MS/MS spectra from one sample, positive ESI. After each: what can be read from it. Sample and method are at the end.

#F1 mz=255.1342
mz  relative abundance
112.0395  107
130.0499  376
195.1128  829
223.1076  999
Ion formula probably C12H19N2O4+. Confidence 0.51. tR 294 s.
Peak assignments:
- 223.1076: C11H15N2O3+ loss of CH4O
- 195.1128: C10H15N2O2+ loss of C2H4O2
- 130.0499: C5H8NO3+
- 112.0395: C5H6NO2+

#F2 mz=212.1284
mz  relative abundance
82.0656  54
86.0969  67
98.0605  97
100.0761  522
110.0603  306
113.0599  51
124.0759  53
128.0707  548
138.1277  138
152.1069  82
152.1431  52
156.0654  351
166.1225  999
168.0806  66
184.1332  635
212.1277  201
Likely formula C11H17NO3 ([M+H]+, ion C11H18NO3+). Confidence 0.80. tR 296 s.
Peak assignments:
- 212.1277: C11H18NO3+ precursor
- 184.1332: C10H18NO2+ loss of CO
- 166.1225: C10H16NO+ loss of CH2O2
- 156.0654: C7H10NO3+ loss of C4H8
- 152.1069: C9H14NO+ loss of C2H4O2
- 138.1277: C9H16N+ loss of C2H2O3
- 128.0707: C6H10NO2+ loss of C5H8O
- 124.0759: C7H10NO+ loss of C4H8O2
- 113.0599: C6H9O2+ loss of C5H9NO
- 110.0603: C6H8NO+
- 100.0761: C5H10NO+
- 98.0605: C5H8NO+
- 86.0969: C5H12N+
- 82.0656: C5H8N+

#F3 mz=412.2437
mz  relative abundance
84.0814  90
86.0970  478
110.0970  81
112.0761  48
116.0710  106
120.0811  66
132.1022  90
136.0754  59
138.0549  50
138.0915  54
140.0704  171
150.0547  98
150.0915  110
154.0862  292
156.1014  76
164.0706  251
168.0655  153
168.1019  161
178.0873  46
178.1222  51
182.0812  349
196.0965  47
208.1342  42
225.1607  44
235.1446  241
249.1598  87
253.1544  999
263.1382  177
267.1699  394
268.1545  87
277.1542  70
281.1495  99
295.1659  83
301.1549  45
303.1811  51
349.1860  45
The ion is C20H34N3O6+. Another ion of the same compound would help confirm this. Confidence 0.95. tR 300 s.
Peak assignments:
- 303.1811: C15H27O6+
- 301.1549: C17H21N2O3+
- 295.1659: C15H23N2O4+
- 281.1495: C14H21N2O4+
- 277.1542: C15H21N2O3+
- 268.1545: C14H22NO4+
- 267.1699: C14H23N2O3+
- 263.1382: C14H19N2O3+
- 253.1544: C13H21N2O3+
- 249.1598: C14H21N2O2+
- 235.1446: C13H19N2O2+
- 225.1607: C12H21N2O2+
- 208.1342: C12H18NO2+
- 196.0965: C10H14NO3+
- 182.0812: C9H12NO3+
- 178.1222: C11H16NO+
- 178.0873: C10H12NO2+
- 168.1019: C9H14NO2+
- 168.0655: C8H10NO3+
- 164.0706: C9H10NO2+
- 156.1014: C8H14NO2+
- 154.0862: C8H12NO2+
- 150.0915: C9H12NO+
- 150.0547: C8H8NO2+
- 140.0704: C7H10NO2+
- 138.0915: C8H12NO+
- 138.0549: C7H8NO2+
- 136.0754: C8H10NO+
- 132.1022: C6H14NO2+
- 120.0811: C8H10N+
- 116.0710: C5H10NO2+
- 112.0761: C6H10NO+
- 110.0970: C7H12N+
- 86.0970: C5H12N+
- 84.0814: C5H10N+

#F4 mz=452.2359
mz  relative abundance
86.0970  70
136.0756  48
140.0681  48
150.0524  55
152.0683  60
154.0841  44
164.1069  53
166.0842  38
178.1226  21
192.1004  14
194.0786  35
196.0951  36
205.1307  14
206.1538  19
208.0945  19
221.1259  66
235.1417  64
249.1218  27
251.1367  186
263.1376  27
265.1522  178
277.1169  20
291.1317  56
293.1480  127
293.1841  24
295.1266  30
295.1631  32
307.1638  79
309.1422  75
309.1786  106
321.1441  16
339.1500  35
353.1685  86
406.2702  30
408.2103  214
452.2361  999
Likely formula C20H35N3O7 ([M+Na]+, ion C20H35N3NaO7+). Likely class: Carboxylic acids and derivatives. Another ion of the same compound would help confirm this. Confidence 0.91. tR 300 s.
Peak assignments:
- 452.2361: C20H35N3NaO7+ precursor
- 408.2103: C18H31N3NaO6+ loss of C2H4O
- 353.1685: C15H26N2NaO6+ loss of C5H9NO
- 309.1786: C14H26N2NaO4+
- 309.1422: C13H22N2NaO5+
- 295.1631: C13H24N2NaO4+
- 295.1266: C12H20N2NaO5+
- 293.1841: C14H26N2NaO3+
- 291.1317: C13H20N2NaO4+
- 277.1169: C12H18N2NaO4+
- 265.1522: C12H22N2NaO3+
- 251.1367: C11H20N2NaO3+
- 249.1218: C11H18N2NaO3+
- 235.1417: C11H20N2NaO2+
- 221.1259: C10H18N2NaO2+
- 208.0945: C9H15NNaO3+
- 206.1538: C13H20NO+
- 205.1307: C10H18N2NaO+
- 196.0951: C8H15NNaO3+
- 194.0786: C8H13NNaO3+
- 192.1004: C9H15NNaO2+
- 178.1226: C11H16NO+
- 166.0842: C7H13NNaO2+
- 164.1069: C10H14NO+
- 154.0841: C6H13NNaO2+
- 152.0683: C6H11NNaO2+
- 150.0524: C6H9NNaO2+
- 140.0681: C5H11NNaO2+
- 136.0756: C8H10NO+
- 86.0970: C5H12N+

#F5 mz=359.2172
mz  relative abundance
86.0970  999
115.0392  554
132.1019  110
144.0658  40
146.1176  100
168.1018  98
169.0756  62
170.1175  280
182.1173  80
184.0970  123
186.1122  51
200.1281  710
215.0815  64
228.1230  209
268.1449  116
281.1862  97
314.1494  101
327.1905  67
Likely formula C17H30N2O6 ([M+H]+, ion C17H31N2O6+). Likely class: Carboxylic acids and derivatives. Confidence 0.93. tR 301 s.
Peak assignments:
- 327.1905: C16H27N2O5+ loss of CH4O
- 281.1862: C15H25N2O3+ loss of C2H6O3
- 228.1230: C11H18NO4+
- 200.1281: C10H18NO3+
- 186.1122: C9H16NO3+
- 184.0970: C9H14NO3+
- 182.1173: C10H16NO2+
- 170.1175: C9H16NO2+
- 169.0756: C11H9N2+
- 168.1018: C9H14NO2+
- 146.1176: C7H16NO2+
- 144.0658: C6H10NO3+
- 132.1019: C6H14NO2+
- 115.0392: C5H7O3+
- 86.0970: C5H12N+
Possible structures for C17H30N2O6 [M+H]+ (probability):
- CCC(C)C(NC(=O)C(NC(=O)CCCC(=O)O)C(C)CC)C(=O)O (in silico), p=12%
- not listed, p=88%

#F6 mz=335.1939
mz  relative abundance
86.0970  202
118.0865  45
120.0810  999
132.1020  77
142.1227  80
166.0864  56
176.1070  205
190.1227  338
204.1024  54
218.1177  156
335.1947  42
Likely formula C18H26N2O4 ([M+H]+, ion C18H27N2O4+). Likely class: Carboxylic acids and derivatives. Confidence 0.97. tR 308 s.
Peak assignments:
- 335.1947: C18H27N2O4+ precursor
- 218.1177: C13H16NO2+
- 204.1024: C12H14NO2+
- 190.1227: C12H16NO+
- 176.1070: C11H14NO+
- 166.0864: C9H12NO2+
- 142.1227: C8H16NO+
- 132.1020: C6H14NO2+
- 120.0810: C8H10N+
- 118.0865: C5H12NO2+
- 86.0970: C5H12N+

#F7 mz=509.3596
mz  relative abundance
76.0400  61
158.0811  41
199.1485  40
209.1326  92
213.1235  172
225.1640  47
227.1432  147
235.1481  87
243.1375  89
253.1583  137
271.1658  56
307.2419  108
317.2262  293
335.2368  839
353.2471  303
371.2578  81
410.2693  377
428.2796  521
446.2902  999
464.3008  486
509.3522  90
Likely formula C28H45NO6 ([M+NH4]+, ion C28H49N2O6+). Confidence 0.91. tR 309 s.
Peak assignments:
- 464.3008: C26H42NO6+ loss of C2H7N
- 446.2902: C26H40NO5+ loss of C2H9NO
- 428.2796: C26H38NO4+ loss of C2H11NO2
- 410.2693: C26H36NO3+ loss of C2H13NO3
- 271.1658: C13H23N2O4+
- 253.1583: C18H21O+
- 243.1375: C16H19O2+
- 235.1481: C18H19+
- 227.1432: C16H19O+
- 225.1640: C17H21+
- 213.1235: C10H17N2O3+
- 209.1326: C16H17+
- 199.1485: C15H19+
- 158.0811: C7H12NO3+
- 76.0400: C2H6NO2+
Possible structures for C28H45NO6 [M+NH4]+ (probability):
- CC(CCC(=O)NCCCC(=O)O)C1CCC2C3C(O)CC4CC(O)CCC4(C)C3CC(=O)C12C (in silico), p=19%
- not listed, p=81%

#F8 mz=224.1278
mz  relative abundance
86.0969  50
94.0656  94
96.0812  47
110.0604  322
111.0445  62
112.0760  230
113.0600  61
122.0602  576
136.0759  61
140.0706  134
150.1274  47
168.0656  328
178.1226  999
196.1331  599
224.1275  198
The ion is C12H18NO3+. Confidence 1.00. tR 310 s.
Peak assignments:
- 224.1275: C12H18NO3+ precursor
- 196.1331: C11H18NO2+ loss of CO
- 178.1226: C11H16NO+ loss of CH2O2
- 168.0656: C8H10NO3+ loss of C4H8
- 150.1274: C10H16N+ loss of C2H2O3
- 140.0706: C7H10NO2+ loss of C5H8O
- 136.0759: C8H10NO+ loss of C4H8O2
- 122.0602: C7H8NO+
- 113.0600: C6H9O2+
- 112.0760: C6H10NO+
- 111.0445: C6H7O2+
- 110.0604: C6H8NO+
- 96.0812: C6H10N+
- 94.0656: C6H8N+
- 86.0969: C5H12N+

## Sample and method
Organism or sample type: Alteromonas
Acquired on: Q Exactive
Run details: genotype: wild type; extract: PPL SPE, acidified to pH 2; method: native ESI with post-column iron addition; medium: iron-free medium
Project: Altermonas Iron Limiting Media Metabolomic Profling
